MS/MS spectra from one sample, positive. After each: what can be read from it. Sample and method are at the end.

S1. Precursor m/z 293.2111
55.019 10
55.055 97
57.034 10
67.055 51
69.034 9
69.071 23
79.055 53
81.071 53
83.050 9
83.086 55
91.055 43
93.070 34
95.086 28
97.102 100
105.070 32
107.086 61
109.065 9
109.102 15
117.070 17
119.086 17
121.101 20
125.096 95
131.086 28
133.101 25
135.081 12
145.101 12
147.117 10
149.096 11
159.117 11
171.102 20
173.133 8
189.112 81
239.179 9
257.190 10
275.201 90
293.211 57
Ion formula C18H29O3+; adduct and structure open. (p = 1.00). Collision energy 27.5.
Peak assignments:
- m/z 293.211 C18H29O3+ (precursor)
- m/z 275.201 C18H27O2+
- m/z 257.190 C18H25O+
- m/z 239.179 C18H23+
- m/z 173.133 C13H17+
- m/z 171.102 C9H15O3+
- m/z 159.117 C12H15+
- m/z 149.096 C10H13O+
- m/z 147.117 C11H15+
- m/z 145.101 C11H13+
- m/z 135.081 C9H11O+
- m/z 133.101 C10H13+
- m/z 131.086 C10H11+
- m/z 125.096 C8H13O+
- m/z 121.101 C9H13+
- m/z 119.086 C9H11+
- m/z 117.070 C9H9+
- m/z 109.102 C8H13+
- m/z 109.065 C7H9O+
- m/z 107.086 C8H11+
- m/z 105.070 C8H9+
- m/z 97.102 C7H13+
- m/z 95.086 C7H11+
- m/z 93.070 C7H9+
- m/z 91.055 C7H7+
- m/z 83.086 C6H11+
- m/z 83.050 C5H7O+
- m/z 81.071 C6H9+
- m/z 79.055 C6H7+
- m/z 69.071 C5H9+
- m/z 69.034 C4H5O+
- m/z 67.055 C5H7+
- m/z 57.034 C3H5O+
- m/z 55.055 C4H7+
- m/z 55.019 C3H3O+

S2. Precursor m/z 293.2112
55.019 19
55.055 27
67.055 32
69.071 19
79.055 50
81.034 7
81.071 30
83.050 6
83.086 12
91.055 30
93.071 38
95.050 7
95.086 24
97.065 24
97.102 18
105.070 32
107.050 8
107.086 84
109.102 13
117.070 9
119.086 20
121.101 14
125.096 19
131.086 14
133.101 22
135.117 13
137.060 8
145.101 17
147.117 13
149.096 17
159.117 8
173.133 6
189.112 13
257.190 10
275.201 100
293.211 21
Ion formula C18H29O3+; adduct and structure open. Likely class: Fatty Acyls. (p = 1.00). Collision energy 27.5.
Peak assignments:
- m/z 293.211 C18H29O3+ (precursor)
- m/z 275.201 C18H27O2+
- m/z 257.190 C18H25O+
- m/z 173.133 C13H17+
- m/z 159.117 C12H15+
- m/z 149.096 C10H13O+
- m/z 147.117 C11H15+
- m/z 145.101 C11H13+
- m/z 137.060 C8H9O2+
- m/z 135.117 C10H15+
- m/z 133.101 C10H13+
- m/z 131.086 C10H11+
- m/z 125.096 C8H13O+
- m/z 121.101 C9H13+
- m/z 119.086 C9H11+
- m/z 117.070 C9H9+
- m/z 109.102 C8H13+
- m/z 107.086 C8H11+
- m/z 107.050 C7H7O+
- m/z 105.070 C8H9+
- m/z 97.102 C7H13+
- m/z 97.065 C6H9O+
- m/z 95.086 C7H11+
- m/z 95.050 C6H7O+
- m/z 93.071 C7H9+
- m/z 91.055 C7H7+
- m/z 83.086 C6H11+
- m/z 83.050 C5H7O+
- m/z 81.071 C6H9+
- m/z 81.034 C5H5O+
- m/z 79.055 C6H7+
- m/z 69.071 C5H9+
- m/z 67.055 C5H7+
- m/z 55.055 C4H7+
- m/z 55.019 C3H3O+

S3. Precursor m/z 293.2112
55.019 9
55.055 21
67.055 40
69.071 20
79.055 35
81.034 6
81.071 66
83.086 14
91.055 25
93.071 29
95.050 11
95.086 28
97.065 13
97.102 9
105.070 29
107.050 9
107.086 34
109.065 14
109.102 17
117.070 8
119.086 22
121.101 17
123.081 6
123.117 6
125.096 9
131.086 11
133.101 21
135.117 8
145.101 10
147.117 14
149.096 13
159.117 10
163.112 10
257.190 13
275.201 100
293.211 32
Ion formula C18H29O3+; adduct and structure open. (p = 1.00). Collision energy 27.5.
Peak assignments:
- m/z 293.211 C18H29O3+ (precursor)
- m/z 275.201 C18H27O2+
- m/z 257.190 C18H25O+
- m/z 163.112 C11H15O+
- m/z 159.117 C12H15+
- m/z 149.096 C10H13O+
- m/z 147.117 C11H15+
- m/z 145.101 C11H13+
- m/z 135.117 C10H15+
- m/z 133.101 C10H13+
- m/z 131.086 C10H11+
- m/z 125.096 C8H13O+
- m/z 123.117 C9H15+
- m/z 123.081 C8H11O+
- m/z 121.101 C9H13+
- m/z 119.086 C9H11+
- m/z 117.070 C9H9+
- m/z 109.102 C8H13+
- m/z 109.065 C7H9O+
- m/z 107.086 C8H11+
- m/z 107.050 C7H7O+
- m/z 105.070 C8H9+
- m/z 97.102 C7H13+
- m/z 97.065 C6H9O+
- m/z 95.086 C7H11+
- m/z 95.050 C6H7O+
- m/z 93.071 C7H9+
- m/z 91.055 C7H7+
- m/z 83.086 C6H11+
- m/z 81.071 C6H9+
- m/z 81.034 C5H5O+
- m/z 79.055 C6H7+
- m/z 69.071 C5H9+
- m/z 67.055 C5H7+
- m/z 55.055 C4H7+
- m/z 55.019 C3H3O+

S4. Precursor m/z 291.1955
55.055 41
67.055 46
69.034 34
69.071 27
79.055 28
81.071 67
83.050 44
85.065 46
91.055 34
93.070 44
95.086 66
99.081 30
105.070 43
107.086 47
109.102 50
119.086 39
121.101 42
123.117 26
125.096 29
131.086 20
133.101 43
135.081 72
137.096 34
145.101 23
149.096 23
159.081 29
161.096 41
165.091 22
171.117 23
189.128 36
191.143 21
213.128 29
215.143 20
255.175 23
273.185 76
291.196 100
Ion C18H27O3+, likely [M+H]+ of C18H26O3; structure open. (p = 0.72). Collision energy 27.5.
Peak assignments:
- m/z 291.196 C18H27O3+ (precursor)
- m/z 273.185 C18H25O2+
- m/z 255.175 C18H23O+
- m/z 215.143 C15H19O+
- m/z 213.128 C15H17O+
- m/z 191.143 C13H19O+
- m/z 189.128 C13H17O+
- m/z 171.117 C13H15+
- m/z 165.091 C10H13O2+
- m/z 161.096 C11H13O+
- m/z 159.081 C11H11O+
- m/z 149.096 C10H13O+
- m/z 145.101 C11H13+
- m/z 137.096 C9H13O+
- m/z 135.081 C9H11O+
- m/z 133.101 C10H13+
- m/z 131.086 C10H11+
- m/z 125.096 C8H13O+
- m/z 123.117 C9H15+
- m/z 121.101 C9H13+
- m/z 119.086 C9H11+
- m/z 109.102 C8H13+
- m/z 107.086 C8H11+
- m/z 105.070 C8H9+
- m/z 99.081 C6H11O+
- m/z 95.086 C7H11+
- m/z 93.070 C7H9+
- m/z 91.055 C7H7+
- m/z 85.065 C5H9O+
- m/z 83.050 C5H7O+
- m/z 81.071 C6H9+
- m/z 79.055 C6H7+
- m/z 69.071 C5H9+
- m/z 69.034 C4H5O+
- m/z 67.055 C5H7+
- m/z 55.055 C4H7+

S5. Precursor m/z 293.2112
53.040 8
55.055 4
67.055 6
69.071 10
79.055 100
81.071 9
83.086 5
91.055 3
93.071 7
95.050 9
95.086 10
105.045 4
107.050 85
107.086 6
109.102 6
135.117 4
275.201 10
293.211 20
Ion C18H29O3+, likely [M+H]+ of C18H28O3; structure open. (p = 0.84). Collision energy 27.5.
Peak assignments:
- m/z 293.211 C18H29O3+ (precursor)
- m/z 275.201 C18H27O2+
- m/z 109.102 C8H13+
- m/z 107.086 C8H11+
- m/z 107.050 C7H7O+
- m/z 95.086 C7H11+
- m/z 95.050 C6H7O+
- m/z 93.071 C7H9+
- m/z 83.086 C6H11+
- m/z 81.071 C6H9+
- m/z 79.055 C6H7+
- m/z 69.071 C5H9+
- m/z 67.055 C5H7+
- m/z 53.040 C4H5+

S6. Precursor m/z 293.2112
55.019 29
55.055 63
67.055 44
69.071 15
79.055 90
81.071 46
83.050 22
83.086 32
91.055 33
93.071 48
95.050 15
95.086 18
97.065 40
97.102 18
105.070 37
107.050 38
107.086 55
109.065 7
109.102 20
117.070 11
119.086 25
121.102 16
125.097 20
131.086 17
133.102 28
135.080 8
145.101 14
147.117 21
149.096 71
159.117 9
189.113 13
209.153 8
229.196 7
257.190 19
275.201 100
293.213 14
Ion C18H29O3+, likely [M+H]+ of C18H28O3; structure open. (p = 0.76). Collision energy 27.5.
Peak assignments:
- m/z 293.213 C18H29O3+ (precursor)
- m/z 275.201 C18H27O2+
- m/z 257.190 C18H25O+
- m/z 229.196 C17H25+
- m/z 209.153 C13H21O2+
- m/z 159.117 C12H15+
- m/z 149.096 C10H13O+
- m/z 147.117 C11H15+
- m/z 145.101 C11H13+
- m/z 135.080 C9H11O+
- m/z 133.102 C10H13+
- m/z 131.086 C10H11+
- m/z 125.097 C8H13O+
- m/z 121.102 C9H13+
- m/z 119.086 C9H11+
- m/z 117.070 C9H9+
- m/z 109.102 C8H13+
- m/z 109.065 C7H9O+
- m/z 107.086 C8H11+
- m/z 107.050 C7H7O+
- m/z 105.070 C8H9+
- m/z 97.102 C7H13+
- m/z 97.065 C6H9O+
- m/z 95.086 C7H11+
- m/z 95.050 C6H7O+
- m/z 93.071 C7H9+
- m/z 91.055 C7H7+
- m/z 83.086 C6H11+
- m/z 83.050 C5H7O+
- m/z 81.071 C6H9+
- m/z 79.055 C6H7+
- m/z 69.071 C5H9+
- m/z 67.055 C5H7+
- m/z 55.055 C4H7+
- m/z 55.019 C3H3O+

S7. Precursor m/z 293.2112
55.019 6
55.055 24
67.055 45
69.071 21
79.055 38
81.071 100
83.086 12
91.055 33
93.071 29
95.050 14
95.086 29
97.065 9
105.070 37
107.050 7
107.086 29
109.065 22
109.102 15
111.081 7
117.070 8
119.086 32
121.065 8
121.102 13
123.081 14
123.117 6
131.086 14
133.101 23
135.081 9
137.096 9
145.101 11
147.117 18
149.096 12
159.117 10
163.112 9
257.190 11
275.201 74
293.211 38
Ion formula C18H29O3+; adduct and structure open. Likely class: Fatty Acyls. (p = 1.00). Collision energy 27.5.
Peak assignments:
- m/z 293.211 C18H29O3+ (precursor)
- m/z 275.201 C18H27O2+
- m/z 163.112 C11H15O+
- m/z 159.117 C12H15+
- m/z 149.096 C10H13O+
- m/z 147.117 C11H15+
- m/z 145.101 C11H13+
- m/z 137.096 C9H13O+
- m/z 135.081 C9H11O+
- m/z 133.101 C10H13+
- m/z 131.086 C10H11+
- m/z 123.117 C9H15+
- m/z 123.081 C8H11O+
- m/z 121.102 C9H13+
- m/z 121.065 C8H9O+
- m/z 119.086 C9H11+
- m/z 117.070 C9H9+
- m/z 111.081 C7H11O+
- m/z 109.102 C8H13+
- m/z 109.065 C7H9O+
- m/z 107.086 C8H11+
- m/z 107.050 C7H7O+
- m/z 105.070 C8H9+
- m/z 97.065 C6H9O+
- m/z 95.086 C7H11+
- m/z 95.050 C6H7O+
- m/z 93.071 C7H9+
- m/z 91.055 C7H7+
- m/z 83.086 C6H11+
- m/z 81.071 C6H9+
- m/z 79.055 C6H7+
- m/z 69.071 C5H9+
- m/z 67.055 C5H7+
- m/z 55.055 C4H7+
- m/z 55.019 C3H3O+

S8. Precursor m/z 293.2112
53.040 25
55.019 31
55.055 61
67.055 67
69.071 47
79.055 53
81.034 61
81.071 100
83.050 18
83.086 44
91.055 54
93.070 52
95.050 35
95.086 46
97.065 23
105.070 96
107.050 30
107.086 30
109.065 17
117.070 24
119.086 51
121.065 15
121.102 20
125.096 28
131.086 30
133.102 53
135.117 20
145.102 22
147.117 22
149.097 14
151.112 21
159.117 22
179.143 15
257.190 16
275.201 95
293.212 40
Ion formula C18H29O3+; adduct and structure open. (p = 1.00). Collision energy 27.5.
Peak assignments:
- m/z 293.212 C18H29O3+ (precursor)
- m/z 275.201 C18H27O2+
- m/z 257.190 C18H25O+
- m/z 179.143 C12H19O+
- m/z 159.117 C12H15+
- m/z 151.112 C10H15O+
- m/z 149.097 C10H13O+
- m/z 147.117 C11H15+
- m/z 145.102 C11H13+
- m/z 135.117 C10H15+
- m/z 133.102 C10H13+
- m/z 131.086 C10H11+
- m/z 125.096 C8H13O+
- m/z 121.102 C9H13+
- m/z 121.065 C8H9O+
- m/z 119.086 C9H11+
- m/z 117.070 C9H9+
- m/z 109.065 C7H9O+
- m/z 107.086 C8H11+
- m/z 107.050 C7H7O+
- m/z 105.070 C8H9+
- m/z 97.065 C6H9O+
- m/z 95.086 C7H11+
- m/z 95.050 C6H7O+
- m/z 93.070 C7H9+
- m/z 91.055 C7H7+
- m/z 83.086 C6H11+
- m/z 83.050 C5H7O+
- m/z 81.071 C6H9+
- m/z 81.034 C5H5O+
- m/z 79.055 C6H7+
- m/z 69.071 C5H9+
- m/z 67.055 C5H7+
- m/z 55.055 C4H7+
- m/z 55.019 C3H3O+
- m/z 53.040 C4H5+

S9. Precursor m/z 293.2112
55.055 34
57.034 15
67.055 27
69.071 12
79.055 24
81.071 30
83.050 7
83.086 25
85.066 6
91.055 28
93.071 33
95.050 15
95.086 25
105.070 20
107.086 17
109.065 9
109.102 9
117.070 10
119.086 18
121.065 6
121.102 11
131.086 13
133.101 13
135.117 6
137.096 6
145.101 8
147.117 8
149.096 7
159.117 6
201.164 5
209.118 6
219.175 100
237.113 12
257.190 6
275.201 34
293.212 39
Ion formula C18H29O3+; adduct and structure open. (p = 1.00). Collision energy 27.5.
Peak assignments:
- m/z 293.212 C18H29O3+ (precursor)
- m/z 275.201 C18H27O2+
- m/z 257.190 C18H25O+
- m/z 219.175 C15H23O+
- m/z 209.118 C12H17O3+
- m/z 201.164 C15H21+
- m/z 159.117 C12H15+
- m/z 149.096 C10H13O+
- m/z 147.117 C11H15+
- m/z 145.101 C11H13+
- m/z 137.096 C9H13O+
- m/z 135.117 C10H15+
- m/z 133.101 C10H13+
- m/z 131.086 C10H11+
- m/z 121.102 C9H13+
- m/z 121.065 C8H9O+
- m/z 119.086 C9H11+
- m/z 117.070 C9H9+
- m/z 109.102 C8H13+
- m/z 109.065 C7H9O+
- m/z 107.086 C8H11+
- m/z 105.070 C8H9+
- m/z 95.086 C7H11+
- m/z 95.050 C6H7O+
- m/z 93.071 C7H9+
- m/z 91.055 C7H7+
- m/z 85.066 C5H9O+
- m/z 83.086 C6H11+
- m/z 83.050 C5H7O+
- m/z 81.071 C6H9+
- m/z 79.055 C6H7+
- m/z 69.071 C5H9+
- m/z 67.055 C5H7+
- m/z 57.034 C3H5O+
- m/z 55.055 C4H7+

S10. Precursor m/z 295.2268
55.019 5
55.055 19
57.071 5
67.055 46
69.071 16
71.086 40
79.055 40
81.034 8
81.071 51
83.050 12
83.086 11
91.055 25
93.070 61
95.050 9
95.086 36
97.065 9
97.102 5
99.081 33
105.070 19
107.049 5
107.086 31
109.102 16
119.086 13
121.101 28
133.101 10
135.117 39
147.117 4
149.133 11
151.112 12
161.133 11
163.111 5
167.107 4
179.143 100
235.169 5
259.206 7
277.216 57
Ion C18H31O3+, likely [M+H]+ of C18H30O3; structure open. (p = 0.92). Collision energy 27.5.
Peak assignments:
- m/z 277.216 C18H29O2+
- m/z 259.206 C18H27O+
- m/z 179.143 C12H19O+
- m/z 167.107 C10H15O2+
- m/z 163.111 C11H15O+
- m/z 161.133 C12H17+
- m/z 151.112 C10H15O+
- m/z 149.133 C11H17+
- m/z 147.117 C11H15+
- m/z 135.117 C10H15+
- m/z 133.101 C10H13+
- m/z 121.101 C9H13+
- m/z 119.086 C9H11+
- m/z 109.102 C8H13+
- m/z 107.086 C8H11+
- m/z 107.049 C7H7O+
- m/z 105.070 C8H9+
- m/z 99.081 C6H11O+
- m/z 97.102 C7H13+
- m/z 97.065 C6H9O+
- m/z 95.086 C7H11+
- m/z 95.050 C6H7O+
- m/z 93.070 C7H9+
- m/z 91.055 C7H7+
- m/z 83.086 C6H11+
- m/z 83.050 C5H7O+
- m/z 81.071 C6H9+
- m/z 81.034 C5H5O+
- m/z 79.055 C6H7+
- m/z 71.086 C5H11+
- m/z 69.071 C5H9+
- m/z 67.055 C5H7+
- m/z 57.071 C4H9+
- m/z 55.055 C4H7+
- m/z 55.019 C3H3O+

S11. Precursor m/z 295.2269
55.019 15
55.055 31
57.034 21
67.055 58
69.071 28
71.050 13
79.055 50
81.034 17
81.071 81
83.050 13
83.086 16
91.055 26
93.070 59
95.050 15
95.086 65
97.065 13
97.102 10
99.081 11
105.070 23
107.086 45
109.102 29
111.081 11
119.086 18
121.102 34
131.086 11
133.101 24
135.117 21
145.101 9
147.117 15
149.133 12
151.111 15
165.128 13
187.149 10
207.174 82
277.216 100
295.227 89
Ion formula C18H31O3+; adduct and structure open. (p = 1.00). Collision energy 27.5.
Peak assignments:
- m/z 295.227 C18H31O3+ (precursor)
- m/z 277.216 C18H29O2+
- m/z 207.174 C14H23O+
- m/z 165.128 C11H17O+
- m/z 151.111 C10H15O+
- m/z 149.133 C11H17+
- m/z 147.117 C11H15+
- m/z 145.101 C11H13+
- m/z 135.117 C10H15+
- m/z 133.101 C10H13+
- m/z 131.086 C10H11+
- m/z 121.102 C9H13+
- m/z 119.086 C9H11+
- m/z 111.081 C7H11O+
- m/z 109.102 C8H13+
- m/z 107.086 C8H11+
- m/z 105.070 C8H9+
- m/z 99.081 C6H11O+
- m/z 97.102 C7H13+
- m/z 97.065 C6H9O+
- m/z 95.086 C7H11+
- m/z 95.050 C6H7O+
- m/z 93.070 C7H9+
- m/z 91.055 C7H7+
- m/z 83.086 C6H11+
- m/z 83.050 C5H7O+
- m/z 81.071 C6H9+
- m/z 81.034 C5H5O+
- m/z 79.055 C6H7+
- m/z 71.050 C4H7O+
- m/z 69.071 C5H9+
- m/z 67.055 C5H7+
- m/z 57.034 C3H5O+
- m/z 55.055 C4H7+
- m/z 55.019 C3H3O+

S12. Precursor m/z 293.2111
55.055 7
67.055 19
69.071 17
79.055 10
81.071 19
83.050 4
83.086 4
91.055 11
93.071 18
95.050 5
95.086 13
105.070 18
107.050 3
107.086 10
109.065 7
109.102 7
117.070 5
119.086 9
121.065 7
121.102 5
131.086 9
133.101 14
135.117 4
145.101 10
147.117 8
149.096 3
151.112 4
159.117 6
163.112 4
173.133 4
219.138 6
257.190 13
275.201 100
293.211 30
Ion C18H29O3+, likely [M+H]+ of C18H28O3; structure open. Likely class: Fatty Acyls. (p = 0.82). Collision energy 27.5.
Peak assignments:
- m/z 293.211 C18H29O3+ (precursor)
- m/z 275.201 C18H27O2+
- m/z 257.190 C18H25O+
- m/z 219.138 C14H19O2+
- m/z 159.117 C12H15+
- m/z 151.112 C10H15O+
- m/z 147.117 C11H15+
- m/z 145.101 C11H13+
- m/z 133.101 C10H13+
- m/z 131.086 C10H11+
- m/z 121.102 C9H13+
- m/z 121.065 C8H9O+
- m/z 119.086 C9H11+
- m/z 117.070 C9H9+
- m/z 109.102 C8H13+
- m/z 109.065 C7H9O+
- m/z 107.086 C8H11+
- m/z 105.070 C8H9+
- m/z 95.086 C7H11+
- m/z 95.050 C6H7O+
- m/z 93.071 C7H9+
- m/z 91.055 C7H7+
- m/z 83.050 C5H7O+
- m/z 81.071 C6H9+
- m/z 79.055 C6H7+
- m/z 69.071 C5H9+
- m/z 67.055 C5H7+
- m/z 55.055 C4H7+

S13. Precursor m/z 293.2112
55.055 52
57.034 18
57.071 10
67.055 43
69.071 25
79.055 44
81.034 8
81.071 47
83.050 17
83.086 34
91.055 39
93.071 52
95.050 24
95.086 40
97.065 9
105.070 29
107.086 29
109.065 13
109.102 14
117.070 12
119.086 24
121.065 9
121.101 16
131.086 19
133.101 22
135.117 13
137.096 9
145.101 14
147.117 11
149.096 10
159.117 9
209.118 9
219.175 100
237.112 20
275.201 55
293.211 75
Ion formula C18H29O3+; adduct and structure open. (p = 1.00). Collision energy 27.5.
Peak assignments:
- m/z 293.211 C18H29O3+ (precursor)
- m/z 275.201 C18H27O2+
- m/z 219.175 C15H23O+
- m/z 209.118 C12H17O3+
- m/z 159.117 C12H15+
- m/z 149.096 C10H13O+
- m/z 147.117 C11H15+
- m/z 145.101 C11H13+
- m/z 137.096 C9H13O+
- m/z 135.117 C10H15+
- m/z 133.101 C10H13+
- m/z 131.086 C10H11+
- m/z 121.101 C9H13+
- m/z 121.065 C8H9O+
- m/z 119.086 C9H11+
- m/z 117.070 C9H9+
- m/z 109.102 C8H13+
- m/z 109.065 C7H9O+
- m/z 107.086 C8H11+
- m/z 105.070 C8H9+
- m/z 97.065 C6H9O+
- m/z 95.086 C7H11+
- m/z 95.050 C6H7O+
- m/z 93.071 C7H9+
- m/z 91.055 C7H7+
- m/z 83.086 C6H11+
- m/z 83.050 C5H7O+
- m/z 81.071 C6H9+
- m/z 81.034 C5H5O+
- m/z 79.055 C6H7+
- m/z 69.071 C5H9+
- m/z 67.055 C5H7+
- m/z 57.071 C4H9+
- m/z 57.034 C3H5O+
- m/z 55.055 C4H7+

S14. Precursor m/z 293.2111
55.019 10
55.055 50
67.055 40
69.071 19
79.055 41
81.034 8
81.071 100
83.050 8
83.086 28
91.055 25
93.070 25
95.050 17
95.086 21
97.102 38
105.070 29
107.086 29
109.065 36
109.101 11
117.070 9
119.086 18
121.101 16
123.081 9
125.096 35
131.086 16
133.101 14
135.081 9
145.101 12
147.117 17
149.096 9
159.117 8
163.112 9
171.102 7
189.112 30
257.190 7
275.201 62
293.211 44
Ion formula C18H29O3+; adduct and structure open. Likely class: Fatty Acyls. (p = 1.00). Collision energy 27.5.
Peak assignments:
- m/z 293.211 C18H29O3+ (precursor)
- m/z 275.201 C18H27O2+
- m/z 257.190 C18H25O+
- m/z 171.102 C9H15O3+
- m/z 163.112 C11H15O+
- m/z 159.117 C12H15+
- m/z 149.096 C10H13O+
- m/z 147.117 C11H15+
- m/z 145.101 C11H13+
- m/z 135.081 C9H11O+
- m/z 133.101 C10H13+
- m/z 131.086 C10H11+
- m/z 125.096 C8H13O+
- m/z 123.081 C8H11O+
- m/z 121.101 C9H13+
- m/z 119.086 C9H11+
- m/z 117.070 C9H9+
- m/z 109.101 C8H13+
- m/z 109.065 C7H9O+
- m/z 107.086 C8H11+
- m/z 105.070 C8H9+
- m/z 97.102 C7H13+
- m/z 95.086 C7H11+
- m/z 95.050 C6H7O+
- m/z 93.070 C7H9+
- m/z 91.055 C7H7+
- m/z 83.086 C6H11+
- m/z 83.050 C5H7O+
- m/z 81.071 C6H9+
- m/z 81.034 C5H5O+
- m/z 79.055 C6H7+
- m/z 69.071 C5H9+
- m/z 67.055 C5H7+
- m/z 55.055 C4H7+
- m/z 55.019 C3H3O+

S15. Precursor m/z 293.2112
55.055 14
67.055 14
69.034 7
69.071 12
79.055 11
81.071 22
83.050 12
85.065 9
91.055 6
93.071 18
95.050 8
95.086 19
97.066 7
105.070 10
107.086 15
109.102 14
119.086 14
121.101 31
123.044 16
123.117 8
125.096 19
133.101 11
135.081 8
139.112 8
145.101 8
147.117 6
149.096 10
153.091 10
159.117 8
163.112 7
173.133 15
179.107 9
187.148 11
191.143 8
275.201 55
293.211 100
Ion formula C18H29O3+; adduct and structure open. (p = 0.99). Collision energy 27.5.
Peak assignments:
- m/z 293.211 C18H29O3+ (precursor)
- m/z 275.201 C18H27O2+
- m/z 191.143 C13H19O+
- m/z 187.148 C14H19+
- m/z 179.107 C11H15O2+
- m/z 173.133 C13H17+
- m/z 163.112 C11H15O+
- m/z 159.117 C12H15+
- m/z 153.091 C9H13O2+
- m/z 149.096 C10H13O+
- m/z 147.117 C11H15+
- m/z 145.101 C11H13+
- m/z 139.112 C9H15O+
- m/z 135.081 C9H11O+
- m/z 133.101 C10H13+
- m/z 125.096 C8H13O+
- m/z 123.117 C9H15+
- m/z 123.044 C7H7O2+
- m/z 121.101 C9H13+
- m/z 119.086 C9H11+
- m/z 109.102 C8H13+
- m/z 107.086 C8H11+
- m/z 105.070 C8H9+
- m/z 97.066 C6H9O+
- m/z 95.086 C7H11+
- m/z 95.050 C6H7O+
- m/z 93.071 C7H9+
- m/z 91.055 C7H7+
- m/z 85.065 C5H9O+
- m/z 83.050 C5H7O+
- m/z 81.071 C6H9+
- m/z 79.055 C6H7+
- m/z 69.071 C5H9+
- m/z 69.034 C4H5O+
- m/z 67.055 C5H7+
- m/z 55.055 C4H7+

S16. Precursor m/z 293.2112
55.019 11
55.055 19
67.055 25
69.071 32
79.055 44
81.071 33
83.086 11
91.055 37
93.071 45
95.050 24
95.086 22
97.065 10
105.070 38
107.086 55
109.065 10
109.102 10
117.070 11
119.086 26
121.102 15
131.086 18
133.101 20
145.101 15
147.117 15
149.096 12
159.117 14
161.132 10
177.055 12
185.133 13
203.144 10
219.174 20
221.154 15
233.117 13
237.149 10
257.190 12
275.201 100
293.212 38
Ion C18H29O3+, likely [M+H]+ of C18H28O3; structure open. (p = 0.81). Collision energy 27.5.
Peak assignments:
- m/z 293.212 C18H29O3+ (precursor)
- m/z 275.201 C18H27O2+
- m/z 257.190 C18H25O+
- m/z 237.149 C14H21O3+
- m/z 221.154 C14H21O2+
- m/z 219.174 C15H23O+
- m/z 203.144 C14H19O+
- m/z 161.132 C12H17+
- m/z 159.117 C12H15+
- m/z 149.096 C10H13O+
- m/z 147.117 C11H15+
- m/z 145.101 C11H13+
- m/z 133.101 C10H13+
- m/z 131.086 C10H11+
- m/z 121.102 C9H13+
- m/z 119.086 C9H11+
- m/z 117.070 C9H9+
- m/z 109.102 C8H13+
- m/z 109.065 C7H9O+
- m/z 107.086 C8H11+
- m/z 105.070 C8H9+
- m/z 97.065 C6H9O+
- m/z 95.086 C7H11+
- m/z 95.050 C6H7O+
- m/z 93.071 C7H9+
- m/z 91.055 C7H7+
- m/z 83.086 C6H11+
- m/z 81.071 C6H9+
- m/z 79.055 C6H7+
- m/z 69.071 C5H9+
- m/z 67.055 C5H7+
- m/z 55.055 C4H7+
- m/z 55.019 C3H3O+

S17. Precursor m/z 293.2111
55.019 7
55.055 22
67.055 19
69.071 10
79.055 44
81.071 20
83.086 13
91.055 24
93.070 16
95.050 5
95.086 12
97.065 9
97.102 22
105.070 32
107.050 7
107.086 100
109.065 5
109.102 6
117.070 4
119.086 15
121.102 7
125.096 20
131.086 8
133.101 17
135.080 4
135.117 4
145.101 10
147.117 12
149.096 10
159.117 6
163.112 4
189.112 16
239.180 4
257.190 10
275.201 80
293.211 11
Ion formula C18H29O3+; adduct and structure open. (p = 0.99). Collision energy 27.5.
Peak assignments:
- m/z 293.211 C18H29O3+ (precursor)
- m/z 275.201 C18H27O2+
- m/z 257.190 C18H25O+
- m/z 159.117 C12H15+
- m/z 149.096 C10H13O+
- m/z 147.117 C11H15+
- m/z 145.101 C11H13+
- m/z 135.117 C10H15+
- m/z 133.101 C10H13+
- m/z 131.086 C10H11+
- m/z 125.096 C8H13O+
- m/z 121.102 C9H13+
- m/z 119.086 C9H11+
- m/z 117.070 C9H9+
- m/z 109.102 C8H13+
- m/z 109.065 C7H9O+
- m/z 107.086 C8H11+
- m/z 107.050 C7H7O+
- m/z 105.070 C8H9+
- m/z 97.102 C7H13+
- m/z 97.065 C6H9O+
- m/z 95.086 C7H11+
- m/z 95.050 C6H7O+
- m/z 93.070 C7H9+
- m/z 91.055 C7H7+
- m/z 83.086 C6H11+
- m/z 81.071 C6H9+
- m/z 79.055 C6H7+
- m/z 69.071 C5H9+
- m/z 67.055 C5H7+
- m/z 55.055 C4H7+
- m/z 55.019 C3H3O+

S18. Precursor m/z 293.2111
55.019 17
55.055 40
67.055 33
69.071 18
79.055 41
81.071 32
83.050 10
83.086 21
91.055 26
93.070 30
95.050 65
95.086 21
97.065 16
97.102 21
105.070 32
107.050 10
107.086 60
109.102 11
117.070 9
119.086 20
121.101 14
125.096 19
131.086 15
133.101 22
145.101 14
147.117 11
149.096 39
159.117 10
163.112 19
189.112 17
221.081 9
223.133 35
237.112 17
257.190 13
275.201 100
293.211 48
Ion formula C18H29O3+; adduct and structure open. (p = 1.00). Collision energy 27.5.
Peak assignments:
- m/z 293.211 C18H29O3+ (precursor)
- m/z 275.201 C18H27O2+
- m/z 223.133 C13H19O3+
- m/z 163.112 C11H15O+
- m/z 159.117 C12H15+
- m/z 149.096 C10H13O+
- m/z 147.117 C11H15+
- m/z 145.101 C11H13+
- m/z 133.101 C10H13+
- m/z 131.086 C10H11+
- m/z 125.096 C8H13O+
- m/z 121.101 C9H13+
- m/z 119.086 C9H11+
- m/z 117.070 C9H9+
- m/z 109.102 C8H13+
- m/z 107.086 C8H11+
- m/z 107.050 C7H7O+
- m/z 105.070 C8H9+
- m/z 97.102 C7H13+
- m/z 97.065 C6H9O+
- m/z 95.086 C7H11+
- m/z 95.050 C6H7O+
- m/z 93.070 C7H9+
- m/z 91.055 C7H7+
- m/z 83.086 C6H11+
- m/z 83.050 C5H7O+
- m/z 81.071 C6H9+
- m/z 79.055 C6H7+
- m/z 69.071 C5H9+
- m/z 67.055 C5H7+
- m/z 55.055 C4H7+
- m/z 55.019 C3H3O+

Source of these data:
Organism listed for the study: Solanum nigrum
Acquired on: Q Exactive
Project: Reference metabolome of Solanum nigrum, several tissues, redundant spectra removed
